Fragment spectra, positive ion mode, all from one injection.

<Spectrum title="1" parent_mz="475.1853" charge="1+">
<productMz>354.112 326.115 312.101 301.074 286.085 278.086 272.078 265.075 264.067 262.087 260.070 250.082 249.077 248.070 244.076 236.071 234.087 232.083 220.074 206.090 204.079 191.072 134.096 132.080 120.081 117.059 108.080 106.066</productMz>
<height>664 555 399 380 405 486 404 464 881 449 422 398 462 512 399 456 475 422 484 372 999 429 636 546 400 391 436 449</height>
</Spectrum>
Neutral formula C27H26N2O6 ([M+H]+); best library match Voacalgine A, SMILES CC=C1CN2CCC34c5ccccc5N5C(C(=O)OC)C1CC2C53OC(=O)c1c4ccc(O)c1O. A positional isomer or stereoisomer could give the same spectrum. Compound class: Alkaloids and derivatives > Pleiocarpaman alkaloids.
Annotated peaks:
106.066: C7H8N+
108.080: C7H10N+
120.081: C8H10N+
132.080: C9H10N+
134.096: C9H12N+
204.079: C15H10N+
220.074: C15H10NO+
232.083: C9H14NO6+
236.071: C15H10NO2+
244.076: C17H10NO+
248.070: C16H10NO2+
249.077: C13H13O5+
260.070: C17H10NO2+
262.087: C17H12NO2+
264.067: C16H10NO3+
286.085: C19H12NO2+
312.101: C21H14NO2+
354.112: C23H16NO3+

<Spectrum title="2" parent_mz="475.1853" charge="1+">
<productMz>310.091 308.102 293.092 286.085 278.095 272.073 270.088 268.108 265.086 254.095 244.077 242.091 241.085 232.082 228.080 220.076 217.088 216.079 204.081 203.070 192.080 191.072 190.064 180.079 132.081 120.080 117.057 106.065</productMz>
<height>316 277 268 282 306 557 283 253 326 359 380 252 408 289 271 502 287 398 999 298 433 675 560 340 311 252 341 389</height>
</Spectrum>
Neutral formula C27H26N2O6 ([M+H]+); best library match Voacalgine A, SMILES CC=C1CN2CCC34c5ccccc5N5C(C(=O)OC)C1CC2C53OC(=O)c1c4ccc(O)c1O. No standard was run, so an isomer is possible. (Alkaloids and derivatives / Pleiocarpaman alkaloids).
Annotated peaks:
106.065: C7H8N+
120.080: C8H10N+
132.081: C9H10N+
180.079: C13H10N+
190.064: C14H8N+
191.072: C11H11O3+
192.080: C14H10N+
203.070: C12H11O3+
204.081: C15H10N+
220.076: C15H10NO+
228.080: C17H10N+
232.082: C9H14NO6+
241.085: C15H13O3+
244.077: C17H10NO+
254.095: C19H12N+
265.086: C17H13O3+
278.095: C21H12N+
286.085: C19H12NO2+
293.092: C17H13N2O3+

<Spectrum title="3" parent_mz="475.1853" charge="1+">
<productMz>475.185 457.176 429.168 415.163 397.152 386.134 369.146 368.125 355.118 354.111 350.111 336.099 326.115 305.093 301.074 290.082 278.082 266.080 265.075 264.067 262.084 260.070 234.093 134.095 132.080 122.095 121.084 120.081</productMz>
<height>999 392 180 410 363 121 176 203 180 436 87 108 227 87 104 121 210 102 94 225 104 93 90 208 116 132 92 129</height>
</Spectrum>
[M+H]+, C27H26N2O6, CC=C1CN2CCC34c5ccccc5N5C(C(=O)OC)C1CC2C53OC(=O)c1c4ccc(O)c1O, Voacalgine A [level 2].
Annotated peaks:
120.081: C8H10N+
122.095: C8H12N+
132.080: C9H10N+
134.095: C9H12N+
234.093: C16H12NO+
260.070: C17H10NO2+
262.084: C17H12NO2+
264.067: C16H10NO3+
266.080: C16H12NO3+
278.082: C17H12NO3+
290.082: C18H12NO3+
305.093: C18H13N2O3+
354.111: C23H16NO3+
415.163: C25H23N2O4+ (loss of C2H4O2)
457.176: C27H25N2O5+ (loss of H2O)
475.185: C27H27N2O6+ precursor

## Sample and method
Preparation in this study: Each purified alkaloid diluted to 1 mg/mL in methanol; Agilent 1260 HPLC with 6530 ESI-Q-TOF, positive mode, Sunfire C18 column, water/methanol gradient with 0.1% formic acid, MS/MS at 30, 50 and 70 eV.
Run type: standard
Material: pure compound standard: Voacalgine%20A
Extract: methanol
Method: LC-ESI-QTOF positive mode, C18, MS/MS 30/50/70 eV
Study: MetaboLights MTBLS142 - GNPS Collected tandem mass spectrometry data on monoterpene indole alkaloids from natural product chemistry research
MassIVE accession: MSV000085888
